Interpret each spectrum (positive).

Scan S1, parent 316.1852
70.0654	93	C4H8N+
72.0809	22	C4H10N+
86.0965	100	C5H12N+
116.0707	28	C5H10NO2+
132.1021	35	C6H14NO2+
141.0660	18	C6H9N2O2+
157.0970	43	C7H13N2O2+
173.1310	17
185.0919	31	C8H13N2O3+
229.1543	40	C11H21N2O3+ loss of C3H5NO2
Result: Likely formula C14H25N3O5 ([M+H]+, ion C14H26N3O5+). Likely class: Carboxylic acids and derivatives. It comes off at 1.1 min.
Structure candidates for C14H25N3O5 [M+H]+, most likely first: Ser-Pro-Leu, CC(C)CC(NC(=O)C1CCCN1C(=O)C(N)CO)C(=O)O, p=0.12; Ser-Pro-Ile, CCC(C)C(NC(=O)C1CCCN1C(=O)C(N)CO)C(=O)O, p=0.06; not listed, p=0.82

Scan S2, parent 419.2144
60.0449	25	C2H6NO+
72.0810	100	C4H10N+
86.0965	58	C5H12N+
102.0550	40	C4H8NO2+
132.1021	35	C6H14NO2+
173.0922	50	C7H13N2O3+
173.1284	51	C8H17N2O2+
201.0875	49	C8H13N2O4+
201.1238	42	C9H17N2O3+
219.1340	74	C9H19N2O4+
Result: Likely formula C17H30N4O8 ([M+H]+, ion C17H31N4O8+). Likely class: Polypeptides. It comes off at 1.1 min.

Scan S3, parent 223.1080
86.0964	9	C5H12N+
120.0809	100	C8H10N+
121.0857	10
155.9749	16
156.9837	7
166.0863	61	C9H12NO2+ loss of C2H3NO
167.0901	7
177.1022	23	C10H13N2O+ loss of CH2O2
177.9563	9
200.9728	14
Result: Level 3: C11H14N2O3 | [M+H]+ | Glycyl-L-phenylalanine or isomer | NCC(=O)NC(Cc1ccccc1)C(=O)O. Class: Carboxylic acids and derivatives. It comes off at 1.1 min.

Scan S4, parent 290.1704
70.0660	16	C4H8N+
72.0810	20	C4H10N+
74.0602	100	C3H8NO+
84.0445	20	C4H6NO+
86.0965	99	C5H12N+
131.0816	68	C5H11N2O2+
132.1020	66	C6H14NO2+
143.1199	37
159.0786	85	C9H9N3+•
189.1235	58	C8H17N2O3+
Result: Likely formula C12H23N3O5 ([M+H]+, ion C12H24N3O5+). Likely class: Carboxylic acids and derivatives. It comes off at 1.1 min.
Structure candidates for C12H23N3O5 [M+H]+, most likely first: Thr-Gly-Leu, CC(C)CC(NC(=O)CNC(=O)C(N)C(C)O)C(=O)O, p=0.29; Thr-Gly-Ile, CCC(C)C(NC(=O)CNC(=O)C(N)C(C)O)C(=O)O, p=0.13; not listed, p=0.58

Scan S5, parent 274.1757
72.0810	100	C4H10N+
85.0398	10	C3H5N2O+
86.0964	27	C5H12N+
115.0867	18	C5H11N2O+
118.0862	14	C5H12NO2+
129.1024	26	C6H13N2O+
132.1020	15	C6H14NO2+
143.0816	12	C6H11N2O2+
157.0971	19	C7H13N2O2+
175.1074	20	C7H15N2O3+ loss of C5H9NO
Result: Likely formula C12H23N3O4 ([M+H]+, ion C12H24N3O4+). It comes off at 1.2 min.
Structure candidates for C12H23N3O4 [M+H]+, most likely first: Val-Gly-Val, CC(C)C(N)C(=O)NCC(=O)NC(C(=O)O)C(C)C, p=0.39; Gly-Val-Val, CC(C)C(NC(=O)C(NC(=O)CN)C(C)C)C(=O)O, p=0.04; not listed, p=0.57

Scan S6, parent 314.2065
70.0654	100	C4H8N+
72.0810	34	C4H10N+
86.0965	40	C5H12N+
110.0713	14	C5H8N3+
116.0706	26	C5H10NO2+
157.0972	22	C7H13N2O2+
185.0922	15	C8H13N2O3+
215.1391	88	C10H19N2O3+ loss of C5H9NO
229.1545	25	C11H21N2O3+ loss of C4H7NO
314.2063	33	C15H28N3O4+ precursor
Result: Likely formula C15H27N3O4 ([M+H]+, ion C15H28N3O4+). It comes off at 1.2 min.

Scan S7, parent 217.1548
69.0707	12	C5H9+
70.0654	16	C4H8N+
72.0810	72	C4H10N+
74.0608	14	C3H8NO+
84.0816	11	C5H10N+
86.0964	100	C5H12N+
120.0809	25	C8H10N+ loss of C2H11NO3
136.0777	9
154.1246	11
194.9437	33
Result: Likely formula C10H20N2O3 ([M+H]+, ion C10H21N2O3+). Likely class: Carboxylic acids and derivatives. It comes off at 1.2 min.

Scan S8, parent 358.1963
70.0654	31	C4H8N+
72.0810	14	C4H10N+
86.0964	100	C5H12N+
116.0708	19	C5H10NO2+
132.1021	13	C6H14NO2+
133.0611	9	C4H9N2O3+
181.0998	15
199.1807	25	C11H23N2O+
209.0922	12	C10H13N2O3+
227.1756	9	C12H23N2O2+
Result: Likely formula C16H27N3O6 ([M+H]+, ion C16H28N3O6+). Likely class: Carboxylic acids and derivatives. It comes off at 1.2 min.
Structure candidates for C16H27N3O6 [M+H]+, most likely first: Pro-Glu-Ile, CCC(C)C(NC(=O)C(CCC(=O)O)NC(=O)C1CCCN1)C(=O)O, p=0.12; Glu-Ile-Pro, CCC(C)C(NC(=O)C(N)CCC(=O)O)C(=O)N1CCCC1C(=O)O, p=0.03; not listed, p=0.85

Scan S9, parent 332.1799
72.0810	86	C4H10N+
74.0602	39	C3H8NO+
86.0965	100	C5H12N+
102.0549	53	C4H8NO2+
130.0864	69	C6H12NO2+
173.0922	79	C7H13N2O3+
175.1102	50	C10H13N3+•
201.0872	50	C8H13N2O4+
203.1029	49	C8H15N2O4+
221.0923	41	C11H13N2O3+
Result: Ion formula C14H26N3O6+; adduct and structure open. It comes off at 1.2 min.

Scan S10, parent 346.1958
70.0654	17	C4H8N+
72.0810	92	C4H10N+
84.0446	8	C4H6NO+
86.0965	100	C5H12N+
102.0550	11	C4H8NO2+
183.1134	11	C9H15N2O2+
199.1807	36	C11H23N2O+
201.1236	25	C9H17N2O3+
227.1751	13	C12H23N2O2+
229.1180	35	C10H17N2O4+
Result: Likely formula C15H27N3O6 ([M+H]+, ion C15H28N3O6+). It comes off at 1.3 min.

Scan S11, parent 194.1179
58.0656	19	C3H8N+
70.0654	8	C4H8N+
84.0809	10	C5H10N+
86.0966	7	C5H12N+
120.0824	9
135.0442	53	C8H7O2+ loss of C3H9N
136.0474	6
170.9752	4
172.9523	9
194.1178	100	C11H16NO2+ precursor
Result: Ion formula C11H16NO2+; adduct and structure open. It comes off at 1.3 min.

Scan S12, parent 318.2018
70.0655	11	C4H8N+
72.0810	100	C4H10N+
74.0602	29	C3H8NO+
86.0965	24	C5H12N+
118.0863	12	C5H12NO2+
127.0867	10	C6H11N2O+
128.1071	33	C7H14NO+
173.1285	62	C8H17N2O2+
201.1237	64	C9H17N2O3+
219.1340	44	C9H19N2O4+ loss of C5H9NO
Result: Likely formula C14H27N3O5 ([M+H]+, ion C14H28N3O5+). It comes off at 1.4 min.
Structure candidates for C14H27N3O5 [M+H]+, most likely first: Val-Thr-Val, CC(C)C(N)C(=O)NC(C(=O)NC(C(=O)O)C(C)C)C(C)O, p=0.49; not listed, p=0.51

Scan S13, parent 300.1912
70.0654	100	C4H8N+
72.0810	14	C4H10N+
84.0808	6	C5H10N+
86.0964	33	C5H12N+
116.0706	21	C5H10NO2+
141.1024	36	C7H13N2O+
157.1357	10
169.0970	30	C8H13N2O2+
229.1544	8	C11H21N2O3+ loss of C3H5NO
300.1913	10	C14H26N3O4+ precursor
Result: Likely formula C14H25N3O4 ([M+H]+, ion C14H26N3O4+). Likely class: Carboxylic acids and derivatives. It comes off at 1.5 min.
Structure candidates for C14H25N3O4 [M+H]+, most likely first: Ala-Ile-Pro, CCC(C)C(NC(=O)C(C)N)C(=O)N1CCCC1C(=O)O, p=0.21; Ala-Leu-Pro, CC(C)CC(NC(=O)C(C)N)C(=O)N1CCCC1C(=O)O, p=0.07; not listed, p=0.72

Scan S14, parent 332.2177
70.0654	26	C4H8N+
72.0810	15	C4H10N+
74.0603	12	C3H8NO+
84.0809	15	C5H10N+
86.0965	47	C5H12N+
101.0710	14	C4H9N2O+
187.1083	18	C8H15N2O3+
187.1444	100	C9H19N2O2+
188.1481	11
215.1391	21	C10H19N2O3+
Result: Likely formula C15H29N3O5 ([M+H]+, ion C15H30N3O5+). It comes off at 1.7 min.
Structure candidates for C15H29N3O5 [M+H]+, most likely first: Thr-Leu-Val, CC(C)CC(NC(=O)C(N)C(C)O)C(=O)NC(C(=O)O)C(C)C, p=0.16; Thr-Ile-Val, CCC(C)C(NC(=O)C(N)C(C)O)C(=O)NC(C(=O)O)C(C)C, p=0.11; not listed, p=0.73

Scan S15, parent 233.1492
60.0448	32	C2H6NO+
70.0653	29	C4H8N+
72.0810	26	C4H10N+
74.0602	20	C3H8NO+
84.0816	12	C5H10N+
86.0964	100	C5H12N+
110.0714	24
146.1177	77	C7H16NO2+ loss of C3H5NO2
151.0773	12
173.1285	33	C8H17N2O2+ loss of C2H4O2
Result: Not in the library, but it fragments like Ser-Ile (CCC(C)C(NC(=O)C(N)CO)C(=O)O) offset by +14.0157 = +CH2. Ion C10H21N2O4+, neutral C10H20N2O4. The formula is firmer than the structure. It comes off at 1.7 min.

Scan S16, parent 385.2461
70.0654	100	C4H8N+
72.0810	30	C4H10N+
84.0808	17	C5H10N+
86.0965	32	C5H12N+
110.0714	22	C5H8N3+
136.0758	15	C8H10NO+
143.1180	13	C7H15N2O+
215.1390	98	C10H19N2O3+
216.1424	12
340.2230	11	C17H30N3O4+ loss of CH3NO
Result: Likely formula C18H32N4O5 ([M+H]+, ion C18H33N4O5+). Likely class: Polypeptides. It comes off at 1.7 min.

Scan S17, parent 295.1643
70.0654	7	C4H8N+
72.0809	4	C4H10N+
86.0964	15	C5H12N+
119.0492	6	C8H7O+
120.0809	12	C8H10N+
136.0759	100	C8H10NO+
137.0794	10
295.1641	5	C15H23N2O4+ precursor
Result: Level 2: H-Tyr-Leu-OH | C15H22N2O4 | [M+H]+ | CC(C)CC(NC(=O)C(N)Cc1ccc(O)cc1)C(=O)O A positional isomer or stereoisomer could give the same spectrum. Compound class: Organic acids and derivatives > Carboxylic acids and derivatives. It comes off at 1.8 min.

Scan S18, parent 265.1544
55.0547	5	C4H7+
72.0810	100	C4H10N+ valine immonium
73.0843	5
120.0808	11	C8H10N+ phenylalanine immonium
166.0862	15	C9H12NO2+ (*NC(Cc1ccccc1)C(=O)O)
Result: C14H20N2O3, seen as [M+H]+. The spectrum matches Valylphenylalanine, CC(C)C(N)C(=O)NC(Cc1ccccc1)C(=O)O (MSI level 2). Compound class: Organic acids and derivatives > Carboxylic acids and derivatives. It comes off at 1.8 min.

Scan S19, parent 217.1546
70.0654	11	C4H8N+
72.0810	48	C4H10N+
84.0809	11	C5H10N+
86.0965	100	C5H12N+
87.0998	8
110.0714	17
120.0808	15	C8H10N+ loss of C2H11NO3
146.1177	92	C7H16NO2+ loss of C3H5NO
147.1218	11
157.1334	17	C8H17N2O+ loss of C2H4O2
Result: Likely formula C10H20N2O3 ([M+H]+, ion C10H21N2O3+). Likely class: Carboxylic acids and derivatives. It comes off at 1.8 min.

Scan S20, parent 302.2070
70.0654	9	C4H8N+
72.0810	62	C4H10N+
86.0965	49	C5H12N+
132.1021	9	C6H14NO2+
143.1181	100	C7H15N2O+
144.1219	9
157.1335	26	C8H17N2O+
171.1128	36	C8H15N2O2+
185.1287	13	C9H17N2O2+
189.1235	4	C8H17N2O3+
Result: Likely formula C14H27N3O4 ([M+H]+, ion C14H28N3O4+). It comes off at 1.8 min.
Structure candidates for C14H27N3O4 [M+H]+, most likely first: Ala-Val-Ile, CCC(C)C(NC(=O)C(NC(=O)C(C)N)C(C)C)C(=O)O, p=0.18; Ala-Val-Leu, CC(C)CC(NC(=O)C(NC(=O)C(C)N)C(C)C)C(=O)O, p=0.12; not listed, p=0.70

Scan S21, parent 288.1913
72.0810	49	C4H10N+
86.0964	42	C5H12N+
129.1023	100	C6H13N2O+
130.1060	8
132.1020	17	C6H14NO2+
143.1180	20	C7H15N2O+
157.0970	27	C7H13N2O2+
171.1127	6	C8H15N2O2+
189.1235	5	C8H17N2O3+ loss of C5H9NO
Result: Likely formula C13H25N3O4 ([M+H]+, ion C13H26N3O4+). Likely class: Carboxylic acids and derivatives. It comes off at 1.9 min.
Structure candidates for C13H25N3O4 [M+H]+, most likely first: Gly-Val-Leu, CC(C)CC(NC(=O)C(NC(=O)CN)C(C)C)C(=O)O, p=0.32; Gly-Val-Ile, CCC(C)C(NC(=O)C(NC(=O)CN)C(C)C)C(=O)O, p=0.07; not listed, p=0.61

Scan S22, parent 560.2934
70.0653	62	C4H8N+
72.0810	8	C4H10N+
86.0964	27	C5H12N+
168.0654	4	C8H10NO3+
199.1082	4	C9H15N2O3+
203.1028	22	C8H15N2O4+
217.1182	100	C9H17N2O4+
218.1216	11
231.0973	34	C9H15N2O5+
Result: Likely formula C24H41N5O10 ([M+H]+, ion C24H42N5O10+). Likely class: Polypeptides. It comes off at 1.9 min.
Structure candidates for C24H41N5O10 [M+H]+, most likely first: CCC(C)C(NC(=O)C(CCC(=O)O)NC(=O)C(N)C(C)O)C(=O)N1CCCC1C(=O)NC(C(=O)O)C(C)O (in silico), p=0.12; CC(C)CC(NC(=O)C(CCC(=O)O)NC(=O)C(N)C(C)O)C(=O)N1CCCC1C(=O)NC(C(=O)O)C(C)O (in silico), p=0.03; not listed, p=0.85

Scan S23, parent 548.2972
70.0654	15	C4H8N+
72.0809	19	C4H10N+
86.0964	100	C5H12N+
159.1127	64	C7H15N2O2+
187.1078	61	C8H15N2O3+
213.0873	16	C9H13N2O4+
215.1389	31	C10H19N2O3+
231.0974	33	C9H15N2O5+
243.1335	39	C11H19N2O4+
300.1907	16	C14H26N3O4+
Result: Likely formula C23H41N5O10 ([M+H]+, ion C23H42N5O10+). Likely class: Carboxylic acids and derivatives. It comes off at 1.9 min.
Structure candidates for C23H41N5O10 [M+H]+, most likely first: CC(C)CC(NC(=O)C(NC(=O)C(N)CO)C(C)C)C(=O)NC(CCC(=O)O)C(=O)NC(C(=O)O)C(C)O (in silico), p=0.14; not listed, p=0.86

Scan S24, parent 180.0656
94.0651	100	C6H8N+ loss of C3H2O3
95.0683	8
136.0759	16	C8H10NO+ loss of CO2
138.0552	12	C7H8NO2+ loss of C2H2O
162.0548	11	C9H8NO2+ loss of H2O
180.0655	44	C9H10NO3+ precursor
Result: Neutral formula C9H9NO3 ([M+H]+); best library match 4-Acetamidobenzoic acid, SMILES CC(=O)Nc1ccc(C(=O)O)cc1. Class: Benzenoids > Benzene and substituted derivatives. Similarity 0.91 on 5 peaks. It comes off at 1.9 min.

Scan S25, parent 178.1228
58.0655	23	C3H8N+
84.0816	7	C5H10N+ loss of C6H6O
88.0217	9
91.0542	16	C7H7+ loss of C4H9NO
94.0651	12	C6H8N+ loss of C5H8O
119.0492	47	C8H7O+ loss of C3H9N
119.0856	9	C9H11+ loss of C2H5NO
167.0290	27
176.0343	18
178.1226	100	C11H16NO+ precursor
Result: Likely formula C11H15NO ([M+H]+, ion C11H16NO+). It comes off at 2.0 min.

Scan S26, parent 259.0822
86.0964	1
170.0713	4	C10H8N3+ loss of C2H3NO3
188.0819	12	C10H10N3O+ loss of C2HNO2
189.0855	2
214.0610	2	C11H8N3O2+ loss of CH3NO
216.0772	2	C11H10N3O2+ loss of HNCO
232.0714	14	C11H10N3O3+ loss of HCN
233.0745	2
234.0873	2
259.0820	100	C12H11N4O3+ precursor
Result: Likely formula C12H10N4O3 ([M+H]+, ion C12H11N4O3+). Likely class: Pteridines and derivatives. It comes off at 2.0 min.
Structure candidates for C12H10N4O3 [M+H]+, most likely first: 8-methoxy-7-methyl-1H-benzo[g]pteridine-2,4-dione, COc1cc2nc3[nH]c(=O)[nH]c(=O)c3nc2cc1C, p=0.09; 11-hydroxylumichrome, Cc1cc2nc3[nH]c(=O)[nH]c(=O)c3nc2cc1CO, p=0.07; not listed, p=0.84

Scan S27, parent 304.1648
70.0654	19	C4H8N+
72.0810	100	C4H10N+ valine immonium
86.0965	21	C5H12N+
110.0713	13	C5H8N3+
135.0806	15	C9H11O+
159.0916	21	C10H11N2+ tryptophan immonium
163.0753	39	C10H11O2+
188.0708	71	C11H10NO2+ (*C(Cc1c[nH]c2ccccc12)C(=O)O)
205.0973	51	C11H13N2O2+ (*NC(Cc1c[nH]c2ccccc12)C(=O)O)
288.0896	12
Result: [M+H]+ of Val-trp (C16H21N3O3); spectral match. C(=O)(O)C(Cc1c[nH]c2ccccc12)NC(=O)C(N)C(C)C. Compound class: Carboxylic acids and derivatives. It comes off at 2.0 min.

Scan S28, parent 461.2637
70.0654	21	C4H8N+
72.0810	20	C4H10N+
74.0602	10	C3H8NO+
86.0964	100	C5H12N+
173.1285	12	C8H17N2O2+
201.1234	16	C9H17N2O3+
203.1028	10	C8H15N2O4+
215.1389	12	C10H19N2O3+
231.0973	12	C9H15N2O5+
263.1750	10	C15H23N2O2+
Result: Likely formula C20H36N4O8 ([M+H]+, ion C20H37N4O8+). It comes off at 2.0 min.

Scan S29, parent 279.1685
86.0964	16	C5H12N+
120.0808	100	C8H10N+
121.0842	11
132.1020	4	C6H14NO2+
279.1696	4	C15H23N2O3+ precursor
Result: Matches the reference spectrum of H-Phe-Leu-OH. Formula C15H22N2O3, ion [M+H]+, structure CC(C)CC(NC(=O)C(N)Cc1ccccc1)C(=O)O. Could also be Phenylalanylisoleucine (CCC(C)C(NC(=O)C(N)Cc1ccccc1)C(=O)O). Belongs to Carboxylic acids and derivatives. It comes off at 2.1 min.

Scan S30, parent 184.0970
84.0445	6	C4H6NO+
84.9596	6
110.0601	11	C6H8NO+ loss of C3H6O2
124.0758	100	C7H10NO+ loss of C2H4O2
125.0792	9
126.0551	12	C6H8NO2+ loss of C3H6O
138.0915	25	C8H12NO+ loss of CH2O2
166.0862	27	C9H12NO2+ loss of H2O
174.0188	7
184.0969	60	C9H14NO3+ precursor
Result: Likely formula C9H13NO3 ([M+H]+, ion C9H14NO3+). It comes off at 2.1 min.
Structure candidates for C9H13NO3 [M+H]+, most likely first: CC1(C)OC(=O)C2C(=O)NCCC21, p=0.07; O=C(O)CC12CCCN1C(=O)CC2 (in silico), p=0.04; not listed, p=0.89

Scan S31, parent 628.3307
70.0654	100	C4H8N+
72.0810	16	C4H10N+
127.0867	17	C6H11N2O+
155.0815	58	C7H11N2O2+
186.1238	26	C8H16N3O2+
187.0716	15
243.1337	23	C11H19N2O4+
284.1234	52	C12H18N3O5+
415.2185	97	C18H31N4O7+
416.2215	21
Result: Likely formula C27H45N7O10 ([M+H]+, ion C27H46N7O10+). Likely class: Carboxylic acids and derivatives. It comes off at 2.2 min.

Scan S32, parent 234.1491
59.0495	7	C3H7O+
72.0810	5	C4H10N+
86.0964	7	C5H12N+
110.0712	5
120.0808	5	C8H10N+
148.0757	21	C9H10NO+ loss of C5H10O
176.1070	18	C11H14NO+ loss of C3H6O
192.1382	25	C12H18NO+ loss of C2H2O
216.1383	26	C14H18NO+ loss of H2O
234.1486	100	C14H20NO2+ precursor
Result: Ion formula C14H20NO2+; adduct and structure open. It comes off at 2.2 min.

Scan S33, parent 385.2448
70.0654	100	C4H8N+
72.0810	24	C4H10N+
86.0964	58	C5H12N+
120.0809	38	C8H10N+
129.1023	15	C6H13N2O+
136.0758	12	C8H10NO+
177.1023	28	C10H13N2O+
182.0812	14	C9H12NO3+
215.1390	52	C10H19N2O3+
229.1545	48	C11H21N2O3+
Result: Likely formula C18H32N4O5 ([M+H]+, ion C18H33N4O5+). Likely class: Polypeptides. It comes off at 2.2 min.

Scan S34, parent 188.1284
86.0973	21	C5H12N+
97.1012	20	C7H13+ loss of C2H5NO3
107.0855	25	C8H11+ loss of CH7NO3
110.0965	31	C7H12N+ loss of C2H6O3
125.0978	29
135.0806	22	C9H11O+ loss of 2 H2O + NH3
138.0915	65	C8H12NO+ loss of CH6O2
142.1229	20	C8H16NO+ loss of CH2O2
156.1020	22	C8H14NO2+ loss of CH4O
170.1176	100	C9H16NO2+ loss of H2O
Result: Ion formula C9H18NO3+; adduct and structure open. It comes off at 2.2 min.

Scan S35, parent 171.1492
67.0545	47	C5H7+
72.0446	36	C3H6NO+ loss of C6H13N
83.0856	19	C6H11+ loss of C3H8N2O
86.0964	37	C5H12N+ loss of C4H7NO
89.0709	53	C3H9N2O+ loss of C6H10
109.1012	100	C8H13+ loss of CH6N2O
148.9771	24
150.0144	21
154.1225	20	C9H16NO+ loss of NH3
171.1491	67	C9H19N2O+ precursor
Result: Ion formula probably C9H19N2O+. It comes off at 2.2 min.

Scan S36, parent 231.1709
55.0547	7	C4H7+
69.0704	6	C5H9+
70.0660	5	C4H8N+
72.0810	100	C4H10N+
84.0816	5	C5H10N+
86.0964	90	C5H12N+
87.0997	7
120.0821	5
132.1022	9	C6H14NO2+ loss of C5H9NO
231.1703	7	C11H23N2O3+ precursor
Result: Ion formula C11H23N2O3+; adduct and structure open. Likely class: Carboxylic acids and derivatives. It comes off at 2.2 min.

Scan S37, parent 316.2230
70.0654	7	C4H8N+
86.0964	100	C5H12N+
87.0996	7
132.1020	8	C6H14NO2+
157.1335	95	C8H17N2O+
158.1371	10
185.1285	31	C9H17N2O2+
203.1392	5	C9H19N2O3+
234.1487	7	C14H20NO2+ loss of CH10N2O2
Result: Likely formula C15H29N3O4 ([M+H]+, ion C15H30N3O4+). It comes off at 2.3 min.
Structure candidates for C15H29N3O4 [M+H]+, most likely first: Ala-Ile-Ile, CCC(C)C(NC(=O)C(NC(=O)C(C)N)C(C)CC)C(=O)O, p=0.08; Ala-Ile-Leu, CCC(C)C(NC(=O)C(C)N)C(=O)NC(CC(C)C)C(=O)O, p=0.06; Ala-Leu-Ile, CCC(C)C(NC(=O)C(CC(C)C)NC(=O)C(C)N)C(=O)O, p=0.05; Ala-Leu-Leu, CC(C)CC(NC(=O)C(CC(C)C)NC(=O)C(C)N)C(=O)O, p=0.03; not listed, p=0.78

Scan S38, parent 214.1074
70.0655	8	C4H8N+
82.0653	9	C5H8N+
86.0964	8	C5H12N+
109.1012	7	C8H13+
126.0551	8	C6H8NO2+ loss of C4H8O2
126.0915	7	C7H12NO+ loss of C3H4O3
154.1227	25
168.1019	100	C9H14NO2+ loss of CH2O2
169.1055	14
172.1333	12
Result: Likely formula C10H15NO4 ([M+H]+, ion C10H16NO4+). Likely class: Carboxylic acids and derivatives. It comes off at 2.3 min.
Structure candidates for C10H15NO4 [M+H]+, most likely first: kainic acid, C=C(C)C1CNC(C(=O)O)C1CC(=O)O, p=0.07; 2-(2,5-dihydroxypyrrol-1-yl)-4-methylpentanoic acid, CC(C)CC(C(=O)O)n1c(O)ccc1O, p=0.07; CC1(C)OC(=O)CC2C(C(=O)O)NCC21, p=0.05; 4-methyl-2-(prop-2-ynoxycarbonylamino)pentanoic acid, C#CCOC(=O)NC(CC(C)C)C(=O)O, p=0.03; not listed, p=0.78

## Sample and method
Sample origin: Mus musculus
Acquired on: Q-Exactive
Study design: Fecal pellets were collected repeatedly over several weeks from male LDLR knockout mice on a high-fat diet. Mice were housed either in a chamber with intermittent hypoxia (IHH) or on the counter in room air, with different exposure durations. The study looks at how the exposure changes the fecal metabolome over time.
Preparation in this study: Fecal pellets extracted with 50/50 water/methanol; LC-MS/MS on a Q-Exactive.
This injection: dose: 6 weeks; setting: In chamber; medium: high-fat diet; extract: 50/50 water/methanol; material: feces; genotype: LDLR knockout; time: collection 12; latitude and longitude as deposited: 32.84 N, 117.26 W; treatment: intermittent hypoxia (IHH); cage: 6
Study: Mouse Fecal Metabolites
Tags: Mouse, Fecal, Feces
Repository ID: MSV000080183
